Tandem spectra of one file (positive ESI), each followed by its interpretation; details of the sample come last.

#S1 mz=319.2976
319.298 100 "precursor";
301.287 14 "C22H37+ loss of H2O";
263.236 2 "C18H31O+ loss of C4H8";
249.220 3;
179.179 2 "C13H23+";
175.147 2 "C13H19+";
165.163 3 "C12H21+";
161.132 2 "C12H17+";
151.147 5 "C11H19+";
149.132 3 "C11H17+";
137.132 8 "C10H17+";
135.116 6 "C10H15+";
133.101 2 "C10H13+";
123.116 15 "C9H15+";
121.101 5 "C9H13+";
109.101 18 "C8H13+";
97.101 3 "C7H13+";
95.085 19 "C7H11+"
Annotation?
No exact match. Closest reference: FA 18:2 ([M+H-H2O]+ 263.2369), shifted by +56.0626 (+C4H8). That gives C22H39O+. Most simply C4H8 more (longer chain), position undetermined. The formula is firmer than the structure. Observed at 26.3 min.

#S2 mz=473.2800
473.279 7 "precursor";
417.216 100 "C24H34O4P+ loss of C4H8";
375.170 3;
363.170 5 "C20H28O4P+";
361.154 71 "C20H26O4P+";
319.108 6 "C17H20O4P+";
307.108 2;
305.092 14 "C16H18O4P+";
263.045 2
What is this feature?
C28H42O4P+; most likely C28H41O4P as [M+H]+. No structure assigned. Class: Organic phosphoric acids and derivatives. Observed at 23.8 min.
Candidates for C28H41O4P [M+H]+, with the chance of each: CC(C)(C)c1cc2c(c(C(C)(C)C)c1)OP(=O)(O)Oc1c-2cc(C(C)(C)C)cc1C(C)(C)C, p=49%; CCCc1cc2c(c(C(C)(C)C)c1)OP(=O)(O)Oc1c(cc(CCC)cc1C(C)(C)C)CC2, p=3%; not listed, p=48%

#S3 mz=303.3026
303.303 100 "precursor";
247.241 6 "C18H31+ loss of C4H8";
233.225 5 "C17H29+ loss of C5H10";
219.210 5 "C16H27+ loss of C6H12";
205.194 5 "C15H25+ loss of C7H14";
191.179 7 "C14H23+";
177.163 9 "C13H21+";
163.147 16 "C12H19+";
149.132 27 "C11H17+";
137.132 4 "C10H17+";
135.116 35 "C10H15+";
123.116 8 "C9H15+";
121.101 25 "C9H13+";
109.101 12 "C8H13+";
107.085 10 "C8H11+";
97.101 4 "C7H13+";
95.085 15 "C7H11+";
93.070 7 "C7H9+"
Identity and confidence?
Ion formula C22H39+; adduct and structure open. Observed at 29.1 min.
Candidates for C22H38 [M+H]+, with the chance of each: CCC=CCC=CCC=CCC=CCCCCCCCCC (in silico), p=11%; not listed, p=89%

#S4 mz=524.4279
524.428 100 "precursor";
507.419 1;
506.418 12 "C31H56NO4+ loss of H2O";
342.225 4 "C18H32NO5+";
324.216 1 "C18H30NO4+";
281.173 2 "C16H25O4+";
270.278 14 "C17H36NO+";
195.137 5 "C12H19O2+";
184.072 1
Best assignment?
Tentative composition C31H58NO5+. Observed at 25.0 min.

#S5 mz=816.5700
631.561 41 "C41H75O4+";
605.547 13 "C39H73O4+";
352.282 3;
339.285 2;
293.283 3;
265.251 5 "C18H33O+";
264.267 3;
236.236 3;
185.075 7;
184.072 100;
149.131 3;
135.116 5 "C10H15+";
123.116 2;
121.100 4;
111.117 2;
109.101 5 "C8H13+";
97.101 4 "C7H13+";
95.085 8 "C7H11+"
Annotation?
phosphatidylserine; PS 38:2; C44H82NO10P; [M+H]+. Observed at 29.8 min.

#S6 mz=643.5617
643.562 96 "precursor";
191.178 26 "C14H23+";
149.132 15 "C11H17+";
145.100 16 "C11H13+";
137.132 14 "C10H17+";
135.116 42 "C10H15+";
131.085 14 "C10H11+";
123.116 35 "C9H15+";
121.100 57 "C9H13+";
119.085 17 "C9H11+";
111.116 16 "C8H15+";
109.101 70 "C8H13+";
107.085 53 "C8H11+";
105.069 21 "C8H9+";
97.101 38 "C7H13+";
95.085 100 "C7H11+";
93.069 75 "C7H9+";
91.054 24 "C7H7+"
Best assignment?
Tentative composition C42H75O4+. Observed at 28.9 min.

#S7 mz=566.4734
566.475 100 "precursor";
548.465 28 "C34H62NO4+ loss of H2O";
356.241 4 "C19H34NO5+";
338.231 2 "C19H32NO4+";
316.319 1;
298.309 10 "C19H40NO+";
295.189 6 "C17H27O4+";
270.278 1
Best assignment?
Formula only (level 4): C34H63NO5, [M+H]+. Observed at 29.3 min.

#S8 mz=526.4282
385.272 5;
327.200 24 "C14H31O8+";
283.174 7 "C12H27O7+";
239.148 5 "C10H23O6+";
221.137 3;
195.122 2;
184.072 2;
177.111 23;
167.979 1;
151.096 1;
133.085 100;
131.070 1;
103.038 2
Annotation?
C27H60NO8+; most likely C27H56O8 as [M+NH4]+. No structure assigned. Class: Organooxygen compounds. Observed at 18.2 min.
Candidates for C27H56O8 [M+NH4]+, with the chance of each: CCCCCCCCCCCCCOCCOCCOCCOCCOCCOCCOCCO, p=17%; CCCCCCCCCCCC(C)OCCOCCOCCOCCOCCOCCOCCO (in silico), p=9%; not listed, p=74%

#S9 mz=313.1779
313.178 100 "precursor";
295.240 1;
257.246 1;
257.116 58 "C16H17O3+ loss of C4H8";
201.053 11 "C12H9O3+";
109.101 1;
97.101 1;
95.085 1
Best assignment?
Ion formula C20H25O3+; adduct and structure open. Observed at 26.2 min.

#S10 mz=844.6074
659.593 3;
520.506 6 "C34H66NO2+";
504.511 6 "C34H66NO+";
502.496 3;
490.496 2;
282.278 11 "C18H36NO+";
264.267 100 "C18H34N+";
256.262 3;
252.267 12 "C17H34N+";
236.028 1;
184.072 7;
97.028 1
What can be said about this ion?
C46H86NO12+; most likely C46H87NO13 as [M+H-H2O]+. No structure assigned. Class: Sphingolipids. Observed at 33.5 min.

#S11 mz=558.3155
417.298 100 "C26H41O4+";
358.309 10 "C24H40NO+";
203.178 9 "C15H23+";
147.116 10 "C11H15+";
145.100 8 "C11H13+";
135.116 8 "C10H15+";
133.101 18 "C10H13+";
131.085 11 "C10H11+";
121.101 13 "C9H13+";
119.085 22 "C9H11+";
117.069 8 "C9H9+";
109.101 8 "C8H13+";
107.085 14 "C8H11+";
105.069 18 "C8H9+";
103.039 9 "C4H7O3+";
95.085 19 "C7H11+";
93.069 17 "C7H9+";
91.054 18 "C7H7+"
What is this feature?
Ion formula C28H49NO8P+; adduct and structure open. Class: Glycerophospholipids. Observed at 18.7 min.

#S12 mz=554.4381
554.438 100 "precursor";
536.428 15 "C32H58NO5+ loss of H2O";
428.299 3;
372.236 4 "C19H34NO6+";
354.226 3;
345.285 24;
344.277 19 "C19H38NO4+";
327.276 1;
326.267 3;
314.267 2;
311.184 2;
288.288 82 "C17H38NO2+";
270.278 25 "C17H36NO+";
240.267 1;
212.236 7 "C14H30N+";
176.091 2;
102.091 1
What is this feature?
Tentative composition C32H60NO6+. Observed at 26.0 min.

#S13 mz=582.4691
582.469 100 "precursor";
564.460 10 "C34H62NO5+ loss of H2O";
456.329 3;
455.321 1;
373.317 24;
372.309 20 "C21H42NO4+";
372.236 3;
354.298 2;
354.226 1;
342.298 3;
316.319 95 "C19H42NO2+";
311.184 2;
298.309 26 "C19H40NO+";
240.267 7 "C16H34N+";
176.091 3;
119.085 1;
102.091 1
Best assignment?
Ion C34H64NO6+; neutral C34H63NO6, RDBE 4; structure open. Observed at 29.7 min.

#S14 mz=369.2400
369.241 100 "precursor";
351.230 7 "C24H31O2+ loss of H2O";
341.210 4 "C22H29O3+ loss of C2H4";
327.077 5;
323.234 2 "C23H31O+ loss of CH2O2";
313.177 16 "C20H25O3+ loss of C4H8";
285.184 3 "C19H25O2+ loss of C5H8O";
285.147 6 "C18H21O3+ loss of C6H12";
259.168 20 "C17H23O2+";
257.189 10 "C18H25O+";
257.116 7 "C16H17O3+";
245.152 2 "C16H21O2+";
163.075 2 "C10H11O2+";
121.101 2 "C9H13+";
119.085 3 "C9H11+";
109.101 2 "C8H13+";
97.101 2 "C7H13+";
95.085 3 "C7H11+"
Identity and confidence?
Ion formula C24H33O3+; adduct and structure open. Observed at 18.9 min.

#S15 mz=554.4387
554.439 100 "precursor";
536.431 4 "C32H58NO5+ loss of H2O";
506.418 4 "C31H56NO4+ loss of CH4O2";
413.266 3;
372.236 27 "C19H34NO6+";
368.241 2;
356.242 2 "C19H34NO5+";
295.189 46 "C17H27O4+";
270.278 2 "C17H36NO+";
209.153 6 "C13H21O2+";
191.142 2 "C13H19O+";
163.147 2 "C12H19+";
153.090 3 "C9H13O2+";
149.132 2;
139.075 2 "C8H11O2+";
125.059 3 "C7H9O2+";
122.081 3 "C4H12NO3+";
104.070 9 "C4H10NO2+"
Identity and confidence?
Ion formula C32H60NO6+; adduct and structure open. Observed at 21.0 min.

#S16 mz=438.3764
438.371 1;
402.303 2;
266.281 1;
239.148 77 "C10H23O6+";
210.183 2;
195.122 9 "C8H19O5+";
178.093 3;
177.111 15;
177.090 3;
151.096 9 "C6H15O4+";
133.085 100
What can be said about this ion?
C23H52NO6+; most likely C23H48O6 as [M+NH4]+. No structure assigned. Class: Organooxygen compounds. Observed at 18.8 min.
Candidates for C23H48O6 [M+NH4]+, with the chance of each: 2-[2-[2-[2-(2-tridecoxyethoxy)ethoxy]ethoxy]ethoxy]ethanol, CCCCCCCCCCCCCOCCOCCOCCOCCOCCO, p=13%; CCCCCCCCCCCC(C)OCCOCCOCCOCCOCCO (in silico), p=12%; not listed, p=75%

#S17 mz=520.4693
520.470 58 "precursor";
288.288 47 "C17H38NO2+";
282.277 1;
270.278 7 "C17H36NO+";
265.271 4;
264.267 10 "C18H34N+";
233.189 100 "C16H25O+";
184.073 2
Identity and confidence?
Level 4: C33H61NO3 | [M+H]+. Observed at 32.1 min.

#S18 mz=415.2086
379.199 3;
344.974 1;
309.132 9 "C16H21O6+";
267.121 3;
249.111 3;
219.101 3;
201.090 2;
159.080 12 "C11H11O+";
149.059 3;
133.064 1;
121.064 4;
119.085 81 "C9H11+";
107.049 100 "C7H7O+"
What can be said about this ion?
Ion formula C24H31O6+; adduct and structure open. Observed at 19.4 min.

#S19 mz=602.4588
529.372 7 "C29H53O8+ loss of C4H11N";
403.230 15 "C20H35O8+";
359.206 4;
335.256 7;
315.179 5 "C16H27O6+";
291.230 79 "C19H31O2+";
273.220 5 "C19H29O+";
247.204 44 "C17H27O+";
209.116 23 "C12H17O3+";
191.106 5 "C12H15O2+";
177.111 26;
165.090 43 "C10H13O2+";
163.111 4;
149.095 5 "C10H13O+";
147.080 10 "C10H11O+";
133.085 100;
131.069 4 "C6H11O3+";
121.064 30 "C8H9O+"
Best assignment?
C33H64NO8+; most likely C33H60O8 as [M+NH4]+. No structure assigned. Class: Phenol ethers. Observed at 19.6 min.

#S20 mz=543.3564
543.358 4 "precursor";
487.295 37 "C29H44O4P+ loss of C4H8";
469.289 3;
431.233 100 "C25H36O4P+";
413.222 1;
375.170 19 "C21H28O4P+";
319.108 2;
281.129 2;
225.066 2
Identity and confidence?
C33H52O4P+; most likely C33H51O4P as [M+H]+. No structure assigned. Observed at 27.6 min.

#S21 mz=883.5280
883.521 7 "precursor";
641.511 8;
623.499 48;
385.273 11 "C25H37O3+";
367.259 77 "C18H40O5P+";
327.228 5 "C15H36O5P+";
313.272 100 "C19H37O3+";
311.235 53 "C22H31O+";
293.225 30 "C22H29+";
283.241 8 "C21H31+";
283.017 14;
269.225 20 "C20H29+";
227.177 6;
213.162 9;
197.131 6 "C15H17+";
185.131 6 "C14H17+";
184.073 10 "C9H12O4+•";
157.101 6 "C12H13+"
What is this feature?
[M+H]+ of PI 38:6, C47H79O13P. Observed at 24.1 min.

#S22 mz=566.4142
548.467 2;
425.396 100 "C27H53O3+";
394.403 7 "C26H52NO+";
340.354 1;
316.320 2;
298.309 4;
216.063 2;
184.072 6 "C5H15NO4P+";
155.009 4 "C3H8O5P+";
109.100 2;
104.106 34 "C5H14NO+";
97.101 1;
95.085 1
Annotation?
Ion formula C29H61NO7P+; adduct and structure open. Class: Glycerophospholipids. Observed at 34.2 min.

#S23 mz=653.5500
541.247 12;
513.253 6;
485.185 7;
159.116 3;
145.100 5 "C11H13+";
133.100 5 "C10H13+";
131.085 10 "C10H11+";
123.116 3;
121.101 3;
119.085 100 "C9H11+";
117.069 8 "C9H9+";
109.101 7 "C8H13+";
107.085 4 "C8H11+";
105.069 8 "C8H9+";
97.101 4 "C7H13+";
95.085 15 "C7H11+";
93.069 9 "C7H9+";
91.054 14 "C7H7+"
Which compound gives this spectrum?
Ion formula C43H73O4+; adduct and structure open. Class: Glycerolipids. Observed at 30.7 min.

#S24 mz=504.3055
504.306 9 "precursor";
487.332 10;
486.319 15;
469.264 2;
468.293 2;
467.303 2;
461.254 2;
460.238 1;
445.258 2;
428.319 1;
415.165 1;
405.161 3;
404.182 1;
403.203 2;
363.286 100 "C23H39O3+"
Identity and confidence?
Fragments are those of a lysophosphatidylethanolamine. Mass fits LPE 20:3, C25H46NO7P, as [M+H]+. Double-bond position and branching are not determined. Observed at 18.0 min.

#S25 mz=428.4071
428.407 100 "precursor";
288.288 1;
270.278 49 "C17H36NO+";
246.205 1;
185.153 50 "C11H21O2+"
What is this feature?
Ion formula C26H54NO3+; adduct and structure open. Observed at 33.8 min.

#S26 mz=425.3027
425.301 47 "precursor";
369.240 100 "C24H33O3+ loss of C4H8";
368.230 5;
351.230 4;
341.246 6 "C23H33O2+ loss of C5H8O";
313.178 54 "C20H25O3+";
285.184 4;
271.204 18 "C19H27O+";
257.116 8 "C16H17O3+";
215.142 34 "C15H19O+";
195.137 28 "C12H19O2+";
167.142 10 "C11H19O+";
151.147 13 "C11H19+";
149.132 10 "C11H17+";
139.075 12 "C8H11O2+";
125.095 5 "C8H13O+";
109.101 15 "C8H13+";
95.085 5 "C7H11+"
Which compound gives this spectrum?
Ion formula C28H41O3+; adduct and structure open. Observed at 23.9 min.

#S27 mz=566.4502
566.451 29 "precursor";
548.463 1;
316.319 2;
298.309 5 "C19H40NO+";
184.072 19 "C5H15NO4P+";
124.999 3;
104.107 100 "C5H14NO+"
What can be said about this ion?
Ion formula C30H65NO6P+; adduct and structure open. Class: Glycerophospholipids. Observed at 31.3 min.

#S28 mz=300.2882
300.289 100 "precursor";
282.278 43 "C18H36NO+ loss of H2O";
272.294 98 "C17H38NO+ loss of CO";
270.278 1;
268.262 1;
254.283 4;
244.262 57 "C15H34NO+ loss of C3H4O";
226.252 2;
118.086 1;
90.091 5 "C4H12NO+";
90.055 1
Annotation?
C18H38NO2+; most likely C18H37NO2 as [M+H]+. No structure assigned. Observed at 21.0 min.

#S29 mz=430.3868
430.386 100 "precursor";
412.376 1;
360.027 1;
342.017 1;
316.319 7 "C19H42NO2+";
311.293 2;
298.309 52 "C19H40NO+";
297.278 2 "C19H37O2+";
288.288 2;
220.153 1;
174.148 2;
171.137 1;
159.101 12 "C8H15O3+";
103.039 1;
98.984 1
What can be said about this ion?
Tentative composition C25H52NO4+. Observed at 27.0 min.

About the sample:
Species: Homo sapiens
Mass spectrometer: LTQ Orbitrap Velos
Preparation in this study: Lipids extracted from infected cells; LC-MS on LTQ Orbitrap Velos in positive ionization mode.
Sample: strain: 2B4; time: 12 h post-infection; method: lipidomics, positive ionization, LTQ Orbitrap Velos; treatment: icSARS-CoV infection; material: cells; dose: MOI 5
Dataset: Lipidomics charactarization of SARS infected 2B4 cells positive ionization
